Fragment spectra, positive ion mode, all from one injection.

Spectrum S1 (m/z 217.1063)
55.0548=532 [C4H7+]
69.0704=9999 [C5H9+]
73.0652=485 [C4H9O+]
83.0494=1099 [C5H7O+]
83.0858=575 [C6H11+]
89.0601=1885 [C4H9O2+]
101.0600=474 [C5H9O2+]
111.0440=3471 [C6H7O2+]
111.1168=6816 [C8H15+]
129.0543=983 [C6H9O3+]
129.0695=1467
155.0698=6806 [C8H11O3+]
173.0802=6083 [C8H13O4+]
217.1055=5214 [precursor]
Interpretation: Ion C10H17O5+, likely [M+H]+ of C10H16O5; structure open. It comes off at 323 s.
Structure candidates, most likely first: Lactone G (AA-DEG), O=C1CCCCC(=O)OCCOCCO1 as [M+H]+: 0.30; bis(2-hydroxyethyl) hexanedioate, O=C(CCCCC(=O)OCCO)OCCO as [M+H-H2O]+: 0.10; 6-[2-(2-hydroxyethoxy)ethoxy]-6-oxohexanoic acid, O=C(O)CCCCC(=O)OCCOCCO as [M+H-H2O]+: 0.03; other: 0.57

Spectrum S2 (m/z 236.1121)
81.0703=1232 [C6H9+]
101.0602=1356 [C5H9O2+]
105.0337=1058 [C7H5O+]
109.1015=996 [C8H13+]
113.9639=2868
154.9319=1055
159.0649=9999 [C7H11O4+]
172.9423=1463
177.1626=987
179.1060=1171
191.0597=1462
207.0307=1489
217.1956=3003
218.1110=964
Interpretation: Ion C9H18NO6+, likely [M+NH4]+ of C9H14O6; structure open. It comes off at 324 s.
Structure candidates for C9H14O6 [M+NH4]+, most likely first: 1,1-diacetyloxypropan-2-yl acetate, CC(=O)OC(C)C(OC(C)=O)OC(C)=O: 0.10; triacetin, CC(=O)OCC(COC(C)=O)OC(C)=O: 0.10; other: 0.80

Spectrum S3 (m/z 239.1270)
59.0498=3786 [C3H7O+]
83.0859=308
87.0442=305
89.0602=522 [C4H9O2+]
91.0547=1349 [C7H7+]
95.0863=428 [C7H11+]
101.0600=529 [C5H9O2+]
103.0756=1366 [C5H11O2+]
105.0336=9999 [C7H5O+]
109.1010=458 [C8H13+]
139.1111=303
149.0228=525
163.0749=8349 [C10H11O2+]
164.0785=432
Interpretation: Ion C13H19O4+, likely [M+H]+ of C13H18O4; structure open. It comes off at 325 s.
Structure candidates for C13H18O4 [M+H]+, most likely first: 2-[2-(2-methoxyethoxy)ethoxy]-1-phenylethanone, COCCOCCOCC(=O)c1ccccc1: 0.14; 1-(2-hydroxypropoxy)propan-2-yl benzoate, CC(O)COCC(C)OC(=O)c1ccccc1: 0.09; other: 0.77

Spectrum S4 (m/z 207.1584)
59.0497=2715 [C3H7O+]
72.9378=343
73.0653=9999 [C4H9O+]
84.9603=402
90.9480=1719
95.0856=312
101.0599=486 [C5H9O2+]
116.9637=703
123.0809=308
141.9794=267
160.9891=430
179.0001=1269
184.9696=543
189.1635=666
Interpretation: Ion C10H23O4+, likely [M+H]+ of C10H22O4; structure open. Likely class: Organooxygen compounds. It comes off at 325 s.
Structure candidates for C10H22O4 [M+H]+, most likely first: COCC(C)OCC(C)OCC(C)O: 0.42; 2-[2-(2-methoxypropoxy)propoxy]propan-1-ol, COC(C)COC(C)COC(C)CO: 0.08; 1-[2-(2-methoxypropoxy)propoxy]propan-2-ol, COC(C)COC(C)COCC(C)O: 0.04; 1-[2-(1-methoxypropan-2-yloxy)propoxy]propan-2-ol, COCC(C)OC(C)COCC(C)O: 0.03; 1-[1-(2-methoxypropoxy)propan-2-yloxy]propan-2-ol, COC(C)COCC(C)OCC(C)O: 0.03; other: 0.40

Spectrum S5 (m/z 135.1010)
59.0498=323
73.0653=9999 [C4H9O+]
74.0688=243
89.0600=1926 [C4H9O2+]
95.0493=292
107.0494=331
Interpretation: Ion formula C6H15O3+; adduct and structure open. Likely class: Organooxygen compounds. It comes off at 327 s.

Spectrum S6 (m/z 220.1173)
57.0703=536 [C4H9+]
81.0007=589
83.0857=529 [C6H11+]
84.9598=684
90.0553=616
93.0700=1411 [C7H9+]
107.0856=478 [C8H11+]
109.1007=451 [C8H13+]
111.0806=2715 [C7H11O+]
139.0750=9999 [C8H11O2+]
161.0965=494
167.0701=5468 [C9H11O3+]
167.1064=611
185.0805=577 [C9H13O4+]
Interpretation: Ion C9H18NO5+, likely [M+NH4]+ of C9H14O5; structure open. It comes off at 328 s.
Structure candidates for C9H14O5 [M+NH4]+, most likely first: 4-oxononanedioic acid, O=C(O)CCCCC(=O)CCC(=O)O: 0.05; 5-oxononanedioic acid, O=C(O)CCCC(=O)CCCC(=O)O: 0.05; other: 0.90

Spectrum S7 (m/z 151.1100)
59.0498=1936 [C3H7O+]
73.0653=9999 [C4H9O+]
81.0705=1059 [C6H9+]
89.0601=7211
93.0702=4062 [C7H9+]
105.0701=1138 [C8H9+]
107.0856=3850 [C8H11+]
109.0649=4184 [C7H9O+]
109.1012=1092 [C8H13+]
117.0912=1595
123.0804=1078 [C8H11O+]
133.1010=2040 [C10H13+]
135.1012=3740
151.1114=2641 [precursor]
Interpretation: Ion formula C10H15O+; adduct and structure open. It comes off at 330 s.

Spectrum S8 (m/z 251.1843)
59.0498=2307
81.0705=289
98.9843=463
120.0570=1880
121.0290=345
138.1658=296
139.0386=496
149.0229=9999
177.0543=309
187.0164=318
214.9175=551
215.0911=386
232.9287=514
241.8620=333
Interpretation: No confident match or formula. It comes off at 331 s.

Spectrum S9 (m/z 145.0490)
55.0185=904 [C3H3O+]
57.0342=884 [C3H5O+]
69.0340=6049 [C4H5O+]
71.0497=1306 [C4H7O+]
81.0340=1488 [C5H5O+]
81.0702=1100
85.0288=9999 [C4H5O2+]
97.0286=3823 [C5H5O2+]
99.0443=3330 [C5H7O2+]
100.1123=1557
109.0285=901 [C6H5O2+]
122.0190=882
127.0385=1798 [C6H7O3+]
145.0494=1472 [precursor]
Interpretation: Ion formula C6H9O4+; adduct and structure open. It comes off at 332 s.

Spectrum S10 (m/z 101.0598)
53.0393=275
55.0185=518 [C3H3O+]
55.0549=7216 [C4H7+]
56.9655=1258
57.0342=304
57.0705=470 [C4H9+]
59.0498=3303 [C3H7O+]
60.0451=331
73.0289=1566 [C3H5O2+]
74.0607=1521
74.0970=1216
83.0496=9999 [C5H7O+]
85.0290=426 [C4H5O2+]
101.0599=5624 [precursor]
Interpretation: Ion formula C5H9O2+; adduct and structure open. It comes off at 332 s.

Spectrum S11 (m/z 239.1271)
56.9727=210
59.0498=3191 [C3H7O+]
81.0702=330
89.0601=416 [C4H9O2+]
91.0544=609 [C7H7+]
93.0700=289
95.0857=448 [C7H11+]
103.0755=652 [C5H11O2+]
105.0335=9999 [C7H5O+]
106.0373=435
119.0852=299
149.0235=475
163.0749=6933 [C10H11O2+]
164.0781=326
Interpretation: Ion C13H19O4+, likely [M+H]+ of C13H18O4; structure open. It comes off at 336 s.
Structure candidates for C13H18O4 [M+H]+, most likely first: 2-[2-(2-methoxyethoxy)ethoxy]-1-phenylethanone, COCCOCCOCC(=O)c1ccccc1: 0.14; 1-(2-hydroxypropoxy)propan-2-yl benzoate, CC(O)COCC(C)OC(=O)c1ccccc1: 0.09; other: 0.77

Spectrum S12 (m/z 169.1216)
81.0702=4860 [C6H9+]
93.0702=9003 [C7H9+]
95.0856=3064 [C7H11+]
105.0697=2048 [C8H9+]
107.0855=9999 [C8H11+]
109.0647=3444 [C7H9O+]
109.1012=4428 [C8H13+]
123.0801=2435 [C8H11O+]
123.1166=5439 [C9H15+]
128.9508=1698
133.1008=5175 [C10H13+]
151.0752=1888
151.1112=3630 [C10H15O+]
169.1224=1832 [precursor]
Interpretation: Ion C10H17O2+, likely [M+H]+ of C10H16O2; structure open. It comes off at 338 s.

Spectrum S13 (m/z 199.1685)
55.0549=492 [C4H7+]
67.0547=233
69.0340=470 [C4H5O+]
69.0704=9999 [C5H9+]
74.0969=1152
81.0704=402 [C6H9+]
83.0860=768 [C6H11+]
93.0703=439 [C7H9+]
95.0859=483 [C7H11+]
107.0858=596 [C8H11+]
111.1169=4655 [C8H15+]
112.1202=231
121.1012=468 [C9H13+]
135.1171=228
Interpretation: Ion formula C12H23O2+; adduct and structure open. It comes off at 338 s.

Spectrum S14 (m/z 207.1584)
59.0499=1955 [C3H7O+]
69.0704=379
72.9376=409
73.0653=9999 [C4H9O+]
84.9602=310
90.9479=1345
95.0861=310
101.0599=310
109.1009=294
116.9635=854
160.9894=417
178.9997=995
188.9150=400
189.1637=266
Interpretation: Ion C10H23O4+, likely [M+H]+ of C10H22O4; structure open. It comes off at 341 s.
Structure candidates for C10H22O4 [M+H]+, most likely first: COCC(C)OCC(C)OCC(C)O: 0.42; 2-[2-(2-methoxypropoxy)propoxy]propan-1-ol, COC(C)COC(C)COC(C)CO: 0.08; 1-[2-(2-methoxypropoxy)propoxy]propan-2-ol, COC(C)COC(C)COCC(C)O: 0.04; 1-[2-(1-methoxypropan-2-yloxy)propoxy]propan-2-ol, COCC(C)OC(C)COCC(C)O: 0.03; 1-[1-(2-methoxypropoxy)propan-2-yloxy]propan-2-ol, COC(C)COCC(C)OCC(C)O: 0.03; other: 0.40

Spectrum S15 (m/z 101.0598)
55.0184=353
55.0549=8095 [C4H7+]
56.9654=1870
57.0704=428 [C4H9+]
59.0498=3906 [C3H7O+]
73.0288=532 [C3H5O2+]
73.0655=294
74.0605=1379
74.0968=535
79.0182=404
83.0495=9999 [C5H7O+]
84.0447=307
85.0287=358
101.0598=7026 [precursor]
Interpretation: Ion C5H9O2+, likely [M+H]+ of C5H8O2; structure open. It comes off at 343 s.
Structure candidates for C5H8O2 [M+H]+, most likely first: Acetylacetone, CC(=O)CC(C)=O: 0.35; 4-Oxopentanal, CC(=O)CCC=O: 0.10; Glutaraldehyde, O=CCCCC=O: 0.09; other: 0.46

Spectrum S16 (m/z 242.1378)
81.0702=551 [C6H9+]
102.8745=512
109.1012=588 [C8H13+]
125.0595=525 [C7H9O2+]
133.0644=9999 [C9H9O+]
143.0849=1038 [C11H11+]
145.0644=2483 [C10H9O+]
161.0959=896 [C11H13O+]
169.0489=713 [C8H9O4+]
171.0797=8490 [C12H11O+]
174.9915=509
189.0908=1981 [C12H13O2+]
196.9636=538
197.0118=652
Interpretation: Ion C12H20NO4+, likely [M+NH4]+ of C12H16O4; structure open. It comes off at 345 s.
Structure candidates for C12H16O4 [M+NH4]+, most likely first: 1-(1,3-Dihydro-4-hydroxy-1-isobenzofuran, CC(O)C(O)CC1OCc2c(O)cccc21: 0.13; 5-[3-hydroxy-2-(hydroxymethyl)phenyl]pent-4-ene-2,3-diol, CC(O)C(O)C=Cc1cccc(O)c1CO: 0.10; other: 0.77

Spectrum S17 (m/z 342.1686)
58.0658=5615 [C3H8N+]
105.0340=496 [C7H5O+]
105.0791=412
107.8715=479
119.0492=548 [C8H7O+]
163.0759=612 [C10H11O2+]
199.1668=650
220.0965=972 [C12H14NO3+]
265.0849=7323 [C17H13O3+]
282.0888=845
297.1107=9999 [C18H17O4+]
298.1147=927
342.1686=6650 [precursor]
Interpretation: Ion formula C20H24NO4+; adduct and structure open. Likely class: Aporphines. It comes off at 346 s.

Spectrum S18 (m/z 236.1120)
57.0341=1468 [C3H5O+]
69.0705=1061 [C5H9+]
81.0701=1185 [C6H9+]
89.0601=1172 [C4H9O2+]
95.0859=1014 [C7H11+]
97.0654=879 [C6H9O+]
101.0602=1082 [C5H9O2+]
113.9638=1157
125.0597=1158 [C7H9O2+]
133.0078=822
143.0702=3493 [C7H11O3+]
159.0648=9999 [C7H11O4+]
191.0594=2583
217.1942=1368
Interpretation: Ion formula C9H18NO6+; adduct and structure open. It comes off at 346 s.
Structure candidates for C9H14O6 [M+NH4]+, most likely first: triacetin, CC(=O)OCC(COC(C)=O)OC(C)=O: 0.39; COC1C2OC(=O)OC2C(O)OC1(C)C: 0.06; other: 0.55

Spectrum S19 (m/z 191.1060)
59.0498=4055 [C3H7O+]
95.0858=3315 [C7H11+]
113.0962=1194
119.0490=2900 [C8H7O+]
121.0646=4514 [C8H9O+]
135.1164=695 [C10H15+]
139.0026=1344
145.1010=1817 [C11H13+]
149.0230=548
154.9323=649
172.9420=707
173.0959=5375 [C12H13O+]
174.0546=718
191.1062=9999 [precursor]
Interpretation: Ion formula C12H15O2+; adduct and structure open. It comes off at 346 s.

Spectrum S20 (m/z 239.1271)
59.0497=3371 [C3H7O+]
67.0542=315
89.0601=636 [C4H9O2+]
90.0219=295
91.0544=554 [C7H7+]
95.0857=338
103.0755=551 [C5H11O2+]
105.0336=9999 [C7H5O+]
119.0855=1286 [C9H11+]
139.9625=335
149.0229=549
149.0593=407 [C9H9O2+]
163.0750=8612 [C10H11O2+]
164.0784=385
Interpretation: Ion C13H19O4+, likely [M+H]+ of C13H18O4; structure open. It comes off at 346 s.
Structure candidates for C13H18O4 [M+H]+, most likely first: 2-[2-(2-methoxyethoxy)ethoxy]-1-phenylethanone, COCCOCCOCC(=O)c1ccccc1: 0.14; 1-(2-hydroxypropoxy)propan-2-yl benzoate, CC(O)COCC(C)OC(=O)c1ccccc1: 0.09; other: 0.77

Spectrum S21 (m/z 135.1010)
59.0497=321
73.0653=9999 [C4H9O+]
74.0686=427
89.0601=2042 [C4H9O2+]
95.0493=463
107.0495=637
107.0857=469
117.0912=333
Interpretation: Ion formula C6H15O3+; adduct and structure open. Likely class: Organooxygen compounds. It comes off at 348 s.

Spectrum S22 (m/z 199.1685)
55.0549=474 [C4H7+]
69.0340=391
69.0704=9999 [C5H9+]
70.0737=410
74.0968=1620
83.0858=691 [C6H11+]
95.0857=375
100.0759=396
107.0857=543 [C8H11+]
111.0807=357
111.1168=5000 [C8H15+]
121.1011=435 [C9H13+]
163.1479=356
181.0863=342
Interpretation: Ion formula C12H23O2+; adduct and structure open. It comes off at 349 s.

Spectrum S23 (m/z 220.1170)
55.0549=379
81.0006=583
83.0860=405 [C6H11+]
84.9599=497
90.0552=346
93.0703=1404 [C7H9+]
111.0805=2517 [C7H11O+]
139.0749=9999 [C8H11O2+]
140.0781=347
167.0698=5161 [C9H11O3+]
175.0619=310
197.0129=350
203.0585=579
205.1581=742
Interpretation: Ion C9H18NO5+, likely [M+NH4]+ of C9H14O5; structure open. It comes off at 350 s.
Structure candidates for C9H14O5 [M+NH4]+, most likely first: 4-oxononanedioic acid, O=C(O)CCCCC(=O)CCC(=O)O: 0.05; 5-oxononanedioic acid, O=C(O)CCCC(=O)CCCC(=O)O: 0.05; other: 0.90

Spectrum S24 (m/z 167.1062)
67.0547=1720 [C5H7+]
81.0703=4899 [C6H9+]
93.0701=8075 [C7H9+]
95.0859=1970 [C7H11+]
105.0701=1806 [C8H9+]
107.0856=9999 [C8H11+]
109.0646=2590 [C7H9O+]
109.1011=3613 [C8H13+]
111.0444=1326 [C6H7O2+]
111.0805=1506 [C7H11O+]
123.0800=2883 [C8H11O+]
123.1166=6371 [C9H15+]
133.1009=4880
151.1114=2922
Interpretation: Ion C10H15O2+, likely [M+H]+ of C10H14O2; structure open. It comes off at 350 s.
Structure candidates for C10H14O2 [M+H]+, most likely first: Nepetalactone, CC1=COC(=O)C2C(C)CCC12: 0.07; Wine lactone, CC1=CC2OC(=O)C(C)C2CC1: 0.04; other: 0.89

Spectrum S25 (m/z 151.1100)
59.0498=2680 [C3H7O+]
73.0652=9999 [C4H9O+]
81.0703=1708 [C6H9+]
89.0600=7900
93.0702=5483 [C7H9+]
105.0698=2093 [C8H9+]
107.0855=5493 [C8H11+]
109.0648=5268 [C7H9O+]
109.1010=1684 [C8H13+]
117.0906=2030
123.0803=1285 [C8H11O+]
133.1007=2617 [C10H13+]
135.1011=4306
151.1116=2754 [precursor]
Interpretation: Ion formula C10H15O+; adduct and structure open. It comes off at 352 s.

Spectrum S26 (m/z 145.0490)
55.0186=953 [C3H3O+]
69.0341=5859 [C4H5O+]
71.0498=1487 [C4H7O+]
81.0339=1417 [C5H5O+]
81.0703=1199
85.0288=9999 [C4H5O2+]
85.0652=941
97.0286=4311 [C5H5O2+]
99.0443=4104 [C5H7O2+]
100.1122=2048
109.0285=1650 [C6H5O2+]
122.0193=1028
127.0388=2218 [C6H7O3+]
145.0493=1727 [precursor]
Interpretation: Ion formula C6H9O4+; adduct and structure open. It comes off at 353 s.

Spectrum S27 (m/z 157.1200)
68.9976=3211
69.0704=9999 [C5H9+]
81.0703=3831 [C6H9+]
93.0700=6351 [C7H9+]
95.0858=3892 [C7H11+]
97.0649=6239 [C6H9O+]
106.9919=8378
111.0077=3191
111.0803=5083 [C7H11O+]
111.9685=7738
121.1009=5716 [C9H13+]
139.0016=4453
139.0753=3285
139.1111=6193 [C9H15O+]
Interpretation: Ion formula C9H17O2+; adduct and structure open. It comes off at 354 s.

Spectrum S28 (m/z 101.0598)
53.0392=423 [C4H5+]
55.0186=479 [C3H3O+]
55.0549=7802 [C4H7+]
56.0581=311
56.9654=1188
57.0704=367
59.0498=3842 [C3H7O+]
60.0450=324
73.0653=325
74.0605=1078
74.0969=1019
83.0495=9999 [C5H7O+]
85.0288=297
101.0598=7084 [precursor]
Interpretation: Ion C5H9O2+, likely [M+H]+ of C5H8O2; structure open. It comes off at 354 s.
Structure candidates for C5H8O2 [M+H]+, most likely first: Acetylacetone, CC(=O)CC(C)=O: 0.19; 4-Oxopentanal, CC(=O)CCC=O: 0.10; Glutaraldehyde, O=CCCCC=O: 0.09; other: 0.62

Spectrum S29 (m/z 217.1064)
55.0548=643 [C4H7+]
69.0704=9999 [C5H9+]
73.0653=644 [C4H9O+]
83.0494=1036 [C5H7O+]
89.0599=1401 [C4H9O2+]
101.0598=685 [C5H9O2+]
111.0441=2861 [C6H7O2+]
111.1169=5629 [C8H15+]
125.0596=1860 [C7H9O2+]
129.0697=872
143.0700=2844 [C7H11O3+]
155.0698=4816 [C8H11O3+]
173.0804=5063 [C8H13O4+]
217.1055=5952 [precursor]
Interpretation: Ion formula C10H17O5+; adduct and structure open. It comes off at 355 s.

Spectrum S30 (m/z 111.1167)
55.0184=419
55.0549=2676 [C4H7+]
56.9655=3381
67.0547=1681 [C5H7+]
69.0704=9999 [C5H9+]
70.0130=429
79.0184=1199
83.0495=1433
83.0608=430
83.0859=565 [C6H11+]
88.0047=732
91.0546=1380
93.0701=2292
97.0099=428
Interpretation: Ion formula C8H15+; adduct and structure open. It comes off at 356 s.

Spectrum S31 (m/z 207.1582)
57.0340=257
59.0498=2140 [C3H7O+]
72.9375=390
73.0653=9999 [C4H9O+]
74.0686=252
84.9600=895
90.9481=1549
116.9633=894
133.1012=255
160.9900=362
178.9999=1045
184.9690=953
188.9134=330
189.1638=398
Interpretation: Ion C10H23O4+, likely [M+H]+ of C10H22O4; structure open. Likely class: Organooxygen compounds. It comes off at 357 s.
Structure candidates for C10H22O4 [M+H]+, most likely first: COCC(C)OCC(C)OCC(C)O: 0.42; 2-[2-(2-methoxypropoxy)propoxy]propan-1-ol, COC(C)COC(C)COC(C)CO: 0.08; 1-[2-(2-methoxypropoxy)propoxy]propan-2-ol, COC(C)COC(C)COCC(C)O: 0.04; 1-[2-(1-methoxypropan-2-yloxy)propoxy]propan-2-ol, COCC(C)OC(C)COCC(C)O: 0.03; 1-[1-(2-methoxypropoxy)propan-2-yloxy]propan-2-ol, COC(C)COCC(C)OCC(C)O: 0.03; other: 0.40

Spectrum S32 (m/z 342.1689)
58.0657=3838 [C3H8N+]
105.0343=635 [C7H5O+]
113.9378=589
150.0901=586
154.1724=603
220.0965=3564 [C12H14NO3+]
265.0851=5165 [C17H13O3+]
291.6837=846
297.1108=9999 [C18H17O4+]
298.1147=786
299.1271=1114 [C18H19O4+]
342.1683=7616 [precursor]
Interpretation: Ion formula C20H24NO4+; adduct and structure open. It comes off at 357 s.

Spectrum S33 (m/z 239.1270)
55.0549=255
59.0497=3986 [C3H7O+]
89.0602=417 [C4H9O2+]
91.0546=687 [C7H7+]
95.0858=628 [C7H11+]
101.0602=500 [C5H9O2+]
103.0752=1201 [C5H11O2+]
105.0335=9999 [C7H5O+]
119.0855=526 [C9H11+]
130.9993=287
133.0856=370
163.0748=8817 [C10H11O2+]
193.9291=366
216.0535=296
Interpretation: Ion C13H19O4+, likely [M+H]+ of C13H18O4; structure open. It comes off at 357 s.
Structure candidates for C13H18O4 [M+H]+, most likely first: 2-[2-(2-methoxyethoxy)ethoxy]-1-phenylethanone, COCCOCCOCC(=O)c1ccccc1: 0.14; 1-(2-hydroxypropoxy)propan-2-yl benzoate, CC(O)COCC(C)OC(=O)c1ccccc1: 0.09; other: 0.77

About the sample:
Listed for the study as a whole: Bacteria, Fungi
Acquired on: Q Exactive Plus
Material: building material coupon swab
Setting: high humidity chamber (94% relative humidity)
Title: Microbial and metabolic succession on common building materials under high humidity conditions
